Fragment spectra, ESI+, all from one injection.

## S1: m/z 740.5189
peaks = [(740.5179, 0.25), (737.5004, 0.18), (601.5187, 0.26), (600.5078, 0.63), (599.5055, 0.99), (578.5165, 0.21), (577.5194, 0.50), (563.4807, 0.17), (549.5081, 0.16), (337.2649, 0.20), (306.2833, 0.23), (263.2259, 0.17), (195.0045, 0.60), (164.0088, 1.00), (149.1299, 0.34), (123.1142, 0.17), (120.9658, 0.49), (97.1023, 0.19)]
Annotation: Composition C39H76NNaO8P+; not identified further. Another ion of the same compound would help confirm this. Confidence 0.96. Eluted at 12.2 min.

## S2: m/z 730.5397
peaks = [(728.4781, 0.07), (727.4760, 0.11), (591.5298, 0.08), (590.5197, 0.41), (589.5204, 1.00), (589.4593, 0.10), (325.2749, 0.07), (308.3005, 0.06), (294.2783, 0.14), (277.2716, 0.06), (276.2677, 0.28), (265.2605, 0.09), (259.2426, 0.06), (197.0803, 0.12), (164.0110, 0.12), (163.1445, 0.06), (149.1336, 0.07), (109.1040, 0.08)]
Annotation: Assigned ions: 589.5204 C38H69O4+, 294.2783 C19H36NO+, 276.2677 C19H34N+, 197.0803 C10H13O4+. Fragments are those of a phosphatidylethanolamine. Mass fits PE 35:2, C40H76NO8P, as [M+H]+. Eluted at 8.9 min.

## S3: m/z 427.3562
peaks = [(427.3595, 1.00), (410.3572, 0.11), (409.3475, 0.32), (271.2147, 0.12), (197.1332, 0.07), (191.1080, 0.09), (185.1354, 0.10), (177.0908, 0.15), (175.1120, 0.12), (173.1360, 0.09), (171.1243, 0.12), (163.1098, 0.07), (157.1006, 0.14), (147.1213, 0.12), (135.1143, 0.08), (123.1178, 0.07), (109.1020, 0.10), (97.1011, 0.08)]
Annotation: Composition C29H47O2+; not identified further. Likely class: Steroids and steroid derivatives. Confidence 0.99. Eluted at 8.5 min.

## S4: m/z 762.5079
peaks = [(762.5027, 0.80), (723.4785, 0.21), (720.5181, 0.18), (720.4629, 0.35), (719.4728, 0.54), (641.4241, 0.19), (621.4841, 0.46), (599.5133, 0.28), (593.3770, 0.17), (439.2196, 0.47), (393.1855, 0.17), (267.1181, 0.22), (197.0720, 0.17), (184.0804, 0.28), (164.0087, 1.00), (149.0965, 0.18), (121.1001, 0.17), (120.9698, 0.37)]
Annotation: PE 38:7, C43H72NO8P, [M+H]+; phosphatidylethanolamine by its class-specific fragments. Eluted at 9.7 min.

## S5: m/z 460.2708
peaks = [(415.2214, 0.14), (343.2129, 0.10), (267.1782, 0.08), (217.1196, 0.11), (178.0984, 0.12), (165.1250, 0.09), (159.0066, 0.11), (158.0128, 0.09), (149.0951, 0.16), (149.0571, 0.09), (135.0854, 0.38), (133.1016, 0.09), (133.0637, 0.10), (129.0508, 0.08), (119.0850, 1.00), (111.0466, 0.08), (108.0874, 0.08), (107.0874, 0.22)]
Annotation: Composition C26H38NO6+; not identified further. Confidence 0.95. Eluted at 5.4 min.

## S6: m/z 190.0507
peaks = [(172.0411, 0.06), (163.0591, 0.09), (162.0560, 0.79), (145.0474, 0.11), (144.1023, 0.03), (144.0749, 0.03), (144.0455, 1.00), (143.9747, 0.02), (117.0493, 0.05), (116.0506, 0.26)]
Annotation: [M+H]+ of Kynurenic acid (C10H7NO3); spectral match. O=C(O)c1cc(=O)c2ccccc2[nH]1. Compound class: Organoheterocyclic compounds / Quinolines and derivatives. Eluted at 1.2 min.

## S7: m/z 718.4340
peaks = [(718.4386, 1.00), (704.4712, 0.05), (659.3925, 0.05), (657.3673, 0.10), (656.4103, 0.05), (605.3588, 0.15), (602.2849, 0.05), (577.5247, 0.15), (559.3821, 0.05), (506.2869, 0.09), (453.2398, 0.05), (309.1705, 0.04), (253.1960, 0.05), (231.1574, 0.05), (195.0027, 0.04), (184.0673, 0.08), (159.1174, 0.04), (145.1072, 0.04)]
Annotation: C35H61N5NaO9+; most likely C35H61N5O9 as [M+Na]+. No structure assigned. Likely class: Peptidomimetics. Another ion of the same compound would help confirm this. Confidence 0.93. Eluted at 6.7 min.

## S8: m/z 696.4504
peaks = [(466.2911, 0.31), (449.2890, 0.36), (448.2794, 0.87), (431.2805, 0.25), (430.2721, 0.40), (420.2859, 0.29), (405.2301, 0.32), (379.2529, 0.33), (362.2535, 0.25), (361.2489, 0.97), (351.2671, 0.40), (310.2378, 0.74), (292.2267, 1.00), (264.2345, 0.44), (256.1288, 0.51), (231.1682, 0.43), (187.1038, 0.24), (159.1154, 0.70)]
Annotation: Main product ions: 361.2489 C21H33N2O3+, 292.2267 C18H30NO2+. C35H62N5O9+; most likely C35H61N5O9 as [M+H]+. No structure assigned. Likely class: Peptidomimetics. Confidence 0.95. Eluted at 6.7 min.
Chance of each structure for C35H61N5O9 [M+H]+: Stephensiolide J, CCCCCCCCC=CCCCC(=O)NC1C(=O)NC(CO)C(=O)NC(CO)C(=O)NC(C(C)C)C(=O)NC(C(C)CC)C(=O)OC1C (0.17); something else (0.83)

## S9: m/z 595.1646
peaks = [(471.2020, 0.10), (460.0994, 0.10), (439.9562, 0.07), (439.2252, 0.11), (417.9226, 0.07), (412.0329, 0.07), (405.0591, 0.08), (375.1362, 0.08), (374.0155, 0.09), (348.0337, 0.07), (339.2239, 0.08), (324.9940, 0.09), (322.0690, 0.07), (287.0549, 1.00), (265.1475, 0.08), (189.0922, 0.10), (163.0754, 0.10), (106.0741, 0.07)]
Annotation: Peaks explained: 287.0549 C15H11O6+, 189.0922 C12H13O2+, 163.0754 C10H11O2+. Composition C27H31O15+; not identified further. Likely class: Flavonoids. Confidence 0.98. Eluted at 3.3 min.

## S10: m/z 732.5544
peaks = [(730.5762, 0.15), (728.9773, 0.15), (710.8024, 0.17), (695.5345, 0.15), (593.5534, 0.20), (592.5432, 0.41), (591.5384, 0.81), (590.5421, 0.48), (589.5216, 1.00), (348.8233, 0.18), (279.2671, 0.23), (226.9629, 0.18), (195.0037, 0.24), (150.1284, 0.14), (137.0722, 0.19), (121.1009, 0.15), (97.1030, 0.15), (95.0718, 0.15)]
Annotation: Level 3: PE 35:1 | C40H78NO8P | [M+H]+. Eluted at 12.2 min.

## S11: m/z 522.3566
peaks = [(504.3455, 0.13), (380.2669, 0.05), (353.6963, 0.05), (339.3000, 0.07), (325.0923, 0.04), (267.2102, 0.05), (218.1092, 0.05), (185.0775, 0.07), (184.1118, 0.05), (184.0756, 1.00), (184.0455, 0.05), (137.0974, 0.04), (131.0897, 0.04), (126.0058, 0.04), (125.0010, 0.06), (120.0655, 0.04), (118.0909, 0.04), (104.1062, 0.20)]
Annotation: Composition C26H53NO7P+; not identified further. Likely class: Glycerophospholipids. Confidence 0.98. Eluted at 6.2 min.

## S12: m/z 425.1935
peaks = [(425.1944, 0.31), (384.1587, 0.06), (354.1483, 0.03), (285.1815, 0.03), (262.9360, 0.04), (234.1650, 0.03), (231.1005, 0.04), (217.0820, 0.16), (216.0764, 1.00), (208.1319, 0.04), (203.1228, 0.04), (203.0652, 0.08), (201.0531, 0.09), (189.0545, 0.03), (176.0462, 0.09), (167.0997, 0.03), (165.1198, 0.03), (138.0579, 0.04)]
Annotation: C23H30NaO6+; most likely C23H30O6 as [M+Na]+. No structure assigned. Likely class: Benzene and substituted derivatives. Confidence 0.91. Eluted at 6.2 min.
Chance of each structure for C23H30O6 [M+Na]+: C=CCc1cc(OC)c(OC(C)Cc2cc(OC)c(OC)c(OC)c2)c(OC)c1 (0.48); C=CCc1cc(OC)c(OC(C)C(OCC)c2ccc(O)c(OC)c2)c(OC)c1 (0.09); something else (0.43)

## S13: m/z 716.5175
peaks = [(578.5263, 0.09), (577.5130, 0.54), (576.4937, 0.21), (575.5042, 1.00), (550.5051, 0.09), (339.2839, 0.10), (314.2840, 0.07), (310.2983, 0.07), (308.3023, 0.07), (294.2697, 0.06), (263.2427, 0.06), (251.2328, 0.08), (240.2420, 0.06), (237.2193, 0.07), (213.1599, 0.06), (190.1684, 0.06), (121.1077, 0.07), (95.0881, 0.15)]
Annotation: Composition C39H75NO8P+; not identified further. Likely class: Glycerophospholipids. Confidence 0.92. Eluted at 8.0 min.

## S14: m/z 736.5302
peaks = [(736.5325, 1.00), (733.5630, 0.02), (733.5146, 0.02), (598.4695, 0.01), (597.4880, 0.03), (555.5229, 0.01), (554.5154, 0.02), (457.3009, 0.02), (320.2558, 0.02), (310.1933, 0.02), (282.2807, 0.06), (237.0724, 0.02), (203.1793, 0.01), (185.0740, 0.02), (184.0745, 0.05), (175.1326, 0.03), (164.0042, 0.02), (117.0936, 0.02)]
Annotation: Lipid: PC O-34:6 (C42H74NO7P, [M+H]+). Sum composition; the individual chains are not resolved. Eluted at 8.6 min.

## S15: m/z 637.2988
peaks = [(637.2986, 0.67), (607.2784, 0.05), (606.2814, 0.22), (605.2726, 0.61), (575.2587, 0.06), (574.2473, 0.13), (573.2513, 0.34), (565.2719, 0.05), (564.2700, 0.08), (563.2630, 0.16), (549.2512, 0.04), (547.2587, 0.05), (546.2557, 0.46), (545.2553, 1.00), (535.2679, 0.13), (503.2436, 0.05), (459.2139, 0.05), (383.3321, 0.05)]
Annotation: C37H41N4O6+; most likely C37H40N4O6 as [M+H]+. No structure assigned. Likely class: Tetrapyrroles and derivatives. Confidence 0.97. Eluted at 8.3 min.
Chance of each structure for C37H40N4O6 [M+H]+: C=Cc1c(C)c2cc3[nH]c(cc4nc(c(CC(=O)OC)c5nc(cc1[nH]2)C(C)=C5C(=O)OC)C(CCC(=O)OC)C4C)c(C)c3C=C (0.33); C=Cc1cc2cc3[nH]c(cc4nc(cc5nc(cc1[nH]2)C(C)=C5CCC(=O)OC)C(CCC(=O)OC)=C4C)c(C)c3CCC(=O)OC (0.03); something else (0.64)

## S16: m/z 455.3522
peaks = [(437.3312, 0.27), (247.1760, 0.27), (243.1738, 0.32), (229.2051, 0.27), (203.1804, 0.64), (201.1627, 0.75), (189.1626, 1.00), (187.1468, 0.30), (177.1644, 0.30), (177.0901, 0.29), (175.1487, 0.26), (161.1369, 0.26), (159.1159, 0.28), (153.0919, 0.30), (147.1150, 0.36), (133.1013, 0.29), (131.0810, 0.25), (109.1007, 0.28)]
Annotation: Fragment formulas: 203.1804 C15H23+, 201.1627 C15H21+, 189.1626 C14H21+. Composition C30H47O3+; not identified further. Likely class: Prenol lipids. Confidence 0.98. Eluted at 6.7 min.
Chance of each structure for C30H46O3 [M+H]+: Sanguisorbigenin, CC1=C(C)C2C3=CCC4C5(C)CCC(O)C(C)(C)C5CCC4(C)C3(C)CCC2(C(=O)O)CC1 (0.05); 3-Hydroxy-11-ursen-28,13-olide, CC1CCC23CCC4(C)C5(C)CCC6C(C)(C)C(O)CCC6(C)C5C=CC4(OC2=O)C3C1C (0.05); something else (0.90)

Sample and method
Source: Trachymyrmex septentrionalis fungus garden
Instrument: maXis
Study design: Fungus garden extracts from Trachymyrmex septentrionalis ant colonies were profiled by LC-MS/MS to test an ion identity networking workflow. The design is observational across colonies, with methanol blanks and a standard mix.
Material: fungus garden
Extract: dichloromethane-methanol 2:1
Method: reverse phase C18, ESI positive, maXis Q-TOF
Latitude and longitude as deposited: 35.86 N, 78.76 W
Data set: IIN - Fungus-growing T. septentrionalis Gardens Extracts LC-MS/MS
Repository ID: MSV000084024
